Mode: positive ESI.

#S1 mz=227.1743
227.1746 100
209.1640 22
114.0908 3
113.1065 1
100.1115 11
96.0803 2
The ion is C12H23N2O2+. Eluted at 12.3 min.
Assigned peaks: 96.0803 C6H10N+ (loss of C6H13NO2) | 100.1115 C6H14N+ (loss of C6H9NO2) | 114.0908 C6H12NO+ (loss of C6H11NO) | 209.1640 C12H21N2O+ (loss of H2O) | 227.1746 C12H23N2O2+ (precursor)

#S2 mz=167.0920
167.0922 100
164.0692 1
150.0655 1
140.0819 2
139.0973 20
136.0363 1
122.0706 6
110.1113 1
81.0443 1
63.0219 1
The ion is C7H11N4O+. Eluted at 12.2 min.
Assigned peaks: 81.0443 C4H5N2+ (loss of C3H6N2O) | 122.0706 C6H8N3+ (loss of CH3NO) | 139.0973 C6H11N4+ (loss of CO) | 140.0819 C6H10N3O+ (loss of HCN) | 150.0655 C7H8N3O+ (loss of NH3) | 167.0922 C7H11N4O+ (precursor)

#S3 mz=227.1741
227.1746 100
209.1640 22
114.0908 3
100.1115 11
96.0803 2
C12H23N2O2+; most likely C12H22N2O2 as [M+H]+. No structure assigned. Eluted at 12.0 min.
Structure candidates for C12H22N2O2 [M+H]+, most likely first: 0.41 1,8-diazacyclotetradeca-7,14-diene-7,14-diol, OC1=NCCCCCC(O)=NCCCCC1 | 0.11 1,8-diazacyclotetradecane-2,7-dione, O=C1CCCCC(=O)NCCCCCCN1 | 0.06 6-(3,4,5,6-tetrahydro-2H-azepin-7-ylamino)hexanoic acid, O=C(O)CCCCCNC1=NCCCCC1 | 0.42 none of these
Assigned peaks: 96.0803 C6H10N+ (loss of C6H13NO2) | 100.1115 C6H14N+ (loss of C6H9NO2) | 114.0908 C6H12NO+ (loss of C6H11NO) | 209.1640 C12H21N2O+ (loss of H2O) | 227.1746 C12H23N2O2+ (precursor)

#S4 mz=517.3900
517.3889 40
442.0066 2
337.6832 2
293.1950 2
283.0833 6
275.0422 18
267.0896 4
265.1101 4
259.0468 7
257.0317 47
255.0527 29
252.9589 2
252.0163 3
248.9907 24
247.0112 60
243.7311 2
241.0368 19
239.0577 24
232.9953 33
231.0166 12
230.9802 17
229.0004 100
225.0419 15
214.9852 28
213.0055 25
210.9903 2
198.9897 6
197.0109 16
Unknown. Eluted at 12.4 min.

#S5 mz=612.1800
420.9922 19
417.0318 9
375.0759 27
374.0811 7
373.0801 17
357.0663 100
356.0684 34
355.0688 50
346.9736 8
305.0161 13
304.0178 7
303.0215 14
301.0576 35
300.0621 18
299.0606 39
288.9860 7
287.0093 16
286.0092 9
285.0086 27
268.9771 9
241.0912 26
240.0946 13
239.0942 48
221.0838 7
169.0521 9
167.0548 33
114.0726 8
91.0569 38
No confident match or formula. Eluted at 12.7 min.

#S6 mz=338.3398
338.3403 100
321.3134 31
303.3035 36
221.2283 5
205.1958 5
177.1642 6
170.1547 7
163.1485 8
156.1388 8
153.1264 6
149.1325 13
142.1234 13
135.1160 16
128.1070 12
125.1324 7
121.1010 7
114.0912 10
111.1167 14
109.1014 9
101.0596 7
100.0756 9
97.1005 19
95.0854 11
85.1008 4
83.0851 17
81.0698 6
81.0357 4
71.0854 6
C22H44NO+; most likely C22H43NO as [M+H]+. No structure assigned. Eluted at 11.9 min.
Assigned peaks: 71.0854 C5H11+ | 81.0698 C6H9+ | 83.0851 C6H11+ | 85.1008 C6H13+ | 95.0854 C7H11+ | 97.1005 C7H13+ | 100.0756 C5H10NO+ | 109.1014 C8H13+ | 111.1167 C8H15+ | 114.0912 C6H12NO+ | 121.1010 C9H13+ | 125.1324 C9H17+ | 128.1070 C7H14NO+ | 135.1160 C10H15+ | 149.1325 C11H17+ (loss of C11H27NO) | 153.1264 C10H17O+ (loss of C12H27N) | 303.3035 C22H39+ (loss of H2O + NH3) | 321.3134 C22H41O+ (loss of NH3) | 338.3403 C22H44NO+ (precursor)

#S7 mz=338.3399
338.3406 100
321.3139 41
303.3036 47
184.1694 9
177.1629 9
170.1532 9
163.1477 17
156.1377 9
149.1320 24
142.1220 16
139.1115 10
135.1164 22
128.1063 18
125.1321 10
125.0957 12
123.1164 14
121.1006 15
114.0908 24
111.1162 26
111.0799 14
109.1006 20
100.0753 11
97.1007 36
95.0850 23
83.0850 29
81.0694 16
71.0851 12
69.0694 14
FA 22:1 amide, C22H43NO, [M+H]+ (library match). The chain is known only by its carbons and double bonds. Eluted at 12.3 min.
Assigned peaks: 69.0694 C5H9+ | 71.0851 C5H11+ | 81.0694 C6H9+ | 83.0850 C6H11+ | 95.0850 C7H11+ | 97.1007 C7H13+ | 100.0753 C5H10NO+ | 109.1006 C8H13+ | 111.0799 C7H11O+ | 111.1162 C8H15+ | 114.0908 C6H12NO+ | 121.1006 C9H13+ | 123.1164 C9H15+ | 125.0957 C8H13O+ | 125.1321 C9H17+ | 128.1063 C7H14NO+ | 135.1164 C10H15+ | 139.1115 C9H15O+ (loss of C13H29N) | 142.1220 C8H16NO+ (loss of C14H28) | 149.1320 C11H17+ (loss of C11H27NO) | 156.1377 C9H18NO+ (loss of C13H26) | 163.1477 C12H19+ (loss of C10H25NO) | 170.1532 C10H20NO+ (loss of C12H24) | 177.1629 C13H21+ (loss of C9H23NO) | 184.1694 C11H22NO+ (loss of C11H22) | 303.3036 C22H39+ (loss of H2O + NH3) | 321.3139 C22H41O+ (loss of NH3) | 338.3406 C22H44NO+ (precursor)

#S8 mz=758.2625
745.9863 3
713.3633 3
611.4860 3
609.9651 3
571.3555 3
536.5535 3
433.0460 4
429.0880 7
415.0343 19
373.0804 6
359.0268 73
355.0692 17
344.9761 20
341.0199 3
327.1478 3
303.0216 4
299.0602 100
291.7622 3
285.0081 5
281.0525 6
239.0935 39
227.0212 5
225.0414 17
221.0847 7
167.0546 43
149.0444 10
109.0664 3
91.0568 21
No confident match or formula. Eluted at 12.6 min.

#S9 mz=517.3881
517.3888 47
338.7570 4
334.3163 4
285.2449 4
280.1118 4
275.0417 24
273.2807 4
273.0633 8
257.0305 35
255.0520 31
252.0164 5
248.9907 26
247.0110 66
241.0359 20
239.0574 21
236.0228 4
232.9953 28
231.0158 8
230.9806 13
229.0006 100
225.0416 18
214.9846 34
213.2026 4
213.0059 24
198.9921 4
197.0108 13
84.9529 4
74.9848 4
Unassigned. Eluted at 11.9 min.

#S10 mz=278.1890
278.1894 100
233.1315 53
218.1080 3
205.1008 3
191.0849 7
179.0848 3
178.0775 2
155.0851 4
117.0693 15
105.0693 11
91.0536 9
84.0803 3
The ion is C20H24N+. Eluted at 12.5 min.
Assigned peaks: 84.0803 C5H10N+ (loss of C15H14) | 91.0536 C7H7+ (loss of C13H17N) | 105.0693 C8H9+ (loss of C12H15N) | 117.0693 C9H9+ (loss of C11H15N) | 155.0851 C12H11+ (loss of C8H13N) | 179.0848 C14H11+ (loss of C6H13N) | 191.0849 C15H11+ (loss of C5H13N) | 205.1008 C16H13+ (loss of C4H11N) | 233.1315 C18H17+ (loss of C2H7N) | 278.1894 C20H24N+ (precursor)

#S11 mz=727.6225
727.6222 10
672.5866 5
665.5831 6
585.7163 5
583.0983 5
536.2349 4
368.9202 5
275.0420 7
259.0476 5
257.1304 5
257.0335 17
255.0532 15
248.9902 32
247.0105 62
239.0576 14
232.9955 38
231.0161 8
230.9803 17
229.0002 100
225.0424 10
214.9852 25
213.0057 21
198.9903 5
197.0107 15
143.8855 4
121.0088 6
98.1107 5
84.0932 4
No confident match or formula. Eluted at 12.2 min.

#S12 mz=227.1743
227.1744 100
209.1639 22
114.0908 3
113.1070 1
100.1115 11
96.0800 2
The ion is C12H23N2O2+. Eluted at 12.0 min.
Assigned peaks: 96.0800 C6H10N+ (loss of C6H13NO2) | 100.1115 C6H14N+ (loss of C6H9NO2) | 114.0908 C6H12NO+ (loss of C6H11NO) | 209.1639 C12H21N2O+ (loss of H2O) | 227.1744 C12H23N2O2+ (precursor)

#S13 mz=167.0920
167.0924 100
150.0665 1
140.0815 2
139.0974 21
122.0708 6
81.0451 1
The ion is C7H11N4O+. Eluted at 11.8 min.
Assigned peaks: 81.0451 C4H5N2+ (loss of C3H6N2O) | 122.0708 C6H8N3+ (loss of CH3NO) | 139.0974 C6H11N4+ (loss of CO) | 140.0815 C6H10N3O+ (loss of HCN) | 150.0665 C7H8N3O+ (loss of NH3) | 167.0924 C7H11N4O+ (precursor)

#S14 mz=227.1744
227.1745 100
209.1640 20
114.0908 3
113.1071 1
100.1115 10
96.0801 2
The ion is C12H23N2O2+. Eluted at 12.2 min.
Assigned peaks: 96.0801 C6H10N+ (loss of C6H13NO2) | 100.1115 C6H14N+ (loss of C6H9NO2) | 114.0908 C6H12NO+ (loss of C6H11NO) | 209.1640 C12H21N2O+ (loss of H2O) | 227.1745 C12H23N2O2+ (precursor)

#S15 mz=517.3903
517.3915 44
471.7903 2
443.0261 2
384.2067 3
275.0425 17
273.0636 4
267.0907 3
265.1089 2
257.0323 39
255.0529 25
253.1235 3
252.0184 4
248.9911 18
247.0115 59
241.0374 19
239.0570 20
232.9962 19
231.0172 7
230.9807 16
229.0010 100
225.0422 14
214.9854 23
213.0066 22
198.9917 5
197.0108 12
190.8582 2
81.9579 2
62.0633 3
Unassigned. Eluted at 12.3 min.

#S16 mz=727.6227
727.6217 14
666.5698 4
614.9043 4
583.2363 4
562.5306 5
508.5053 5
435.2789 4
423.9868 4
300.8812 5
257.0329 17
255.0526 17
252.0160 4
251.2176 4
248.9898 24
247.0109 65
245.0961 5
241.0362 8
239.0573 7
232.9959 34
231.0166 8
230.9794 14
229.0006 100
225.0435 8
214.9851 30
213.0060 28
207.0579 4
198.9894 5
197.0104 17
Not annotated. Eluted at 12.5 min.

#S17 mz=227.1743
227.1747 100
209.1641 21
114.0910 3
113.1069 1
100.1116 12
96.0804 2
The ion is C12H23N2O2+. Eluted at 11.8 min.
Assigned peaks: 96.0804 C6H10N+ (loss of C6H13NO2) | 100.1116 C6H14N+ (loss of C6H9NO2) | 114.0910 C6H12NO+ (loss of C6H11NO) | 209.1641 C12H21N2O+ (loss of H2O) | 227.1747 C12H23N2O2+ (precursor)

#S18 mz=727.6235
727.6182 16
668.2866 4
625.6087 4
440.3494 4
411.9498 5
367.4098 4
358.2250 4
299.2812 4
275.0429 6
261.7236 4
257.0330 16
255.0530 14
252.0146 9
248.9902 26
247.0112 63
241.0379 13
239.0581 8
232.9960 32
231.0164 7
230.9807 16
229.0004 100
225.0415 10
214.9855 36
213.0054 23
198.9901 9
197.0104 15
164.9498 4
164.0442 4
Unassigned. Eluted at 12.5 min.

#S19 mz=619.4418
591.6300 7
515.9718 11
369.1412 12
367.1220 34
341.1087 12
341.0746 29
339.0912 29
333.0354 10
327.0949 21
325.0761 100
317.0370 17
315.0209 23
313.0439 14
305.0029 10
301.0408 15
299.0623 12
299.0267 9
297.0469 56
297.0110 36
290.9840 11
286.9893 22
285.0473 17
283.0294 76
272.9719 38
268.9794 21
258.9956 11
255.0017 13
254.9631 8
Unknown. Eluted at 12.5 min.

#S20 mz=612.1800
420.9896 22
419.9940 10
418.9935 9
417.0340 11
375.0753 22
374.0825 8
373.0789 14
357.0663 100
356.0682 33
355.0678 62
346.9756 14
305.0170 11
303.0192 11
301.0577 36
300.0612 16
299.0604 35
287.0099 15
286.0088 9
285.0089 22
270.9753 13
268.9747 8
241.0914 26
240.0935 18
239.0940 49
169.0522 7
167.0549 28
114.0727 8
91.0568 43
No confident match or formula. Eluted at 12.7 min.

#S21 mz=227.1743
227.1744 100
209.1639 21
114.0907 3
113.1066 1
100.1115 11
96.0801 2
The ion is C12H23N2O2+. Eluted at 11.8 min.
Assigned peaks: 96.0801 C6H10N+ (loss of C6H13NO2) | 100.1115 C6H14N+ (loss of C6H9NO2) | 114.0907 C6H12NO+ (loss of C6H11NO) | 209.1639 C12H21N2O+ (loss of H2O) | 227.1744 C12H23N2O2+ (precursor)

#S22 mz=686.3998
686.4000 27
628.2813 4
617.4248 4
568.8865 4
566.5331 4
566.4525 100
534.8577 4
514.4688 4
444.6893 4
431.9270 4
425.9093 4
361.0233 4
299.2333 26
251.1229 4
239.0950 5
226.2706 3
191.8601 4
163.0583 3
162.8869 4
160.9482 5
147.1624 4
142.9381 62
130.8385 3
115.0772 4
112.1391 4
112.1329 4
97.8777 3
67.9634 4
Unassigned. Eluted at 12.3 min.

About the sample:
Acquired on: LTQ Orbitrap Elite
Run type: pooled QC
Title: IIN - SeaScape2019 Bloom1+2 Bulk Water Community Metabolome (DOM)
